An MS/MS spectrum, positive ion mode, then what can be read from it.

{"id": "S1", "parent_mz": 172.0970, "precursor_charge": "1+", "msms": [[86.097, 100, "C5H12N+ loss of C3H2O3"], [85.029, 89, "C4H5O2+ loss of C4H9NO"], [70.066, 69, "C4H8N+"], [84.081, 68, "C5H10N+ loss of C3H4O3"], [72.081, 53, "C4H10N+"], [72.045, 46, "C3H6NO+"], [114.055, 41, "C5H8NO2+ loss of C3H6O"], [89.071, 39], [170.096, 34], [128.951, 27]]}
ID: C8H14NO3+; most likely C8H13NO3 as [M+H]+. No structure assigned. RT = 0.5 min

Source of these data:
Species: Mus musculus
MS platform: Q Exactive Plus
Material: large intestine tissue
Intestine segment position: A
Time: 10 days of treatment
Treatment: benznidazole
Health: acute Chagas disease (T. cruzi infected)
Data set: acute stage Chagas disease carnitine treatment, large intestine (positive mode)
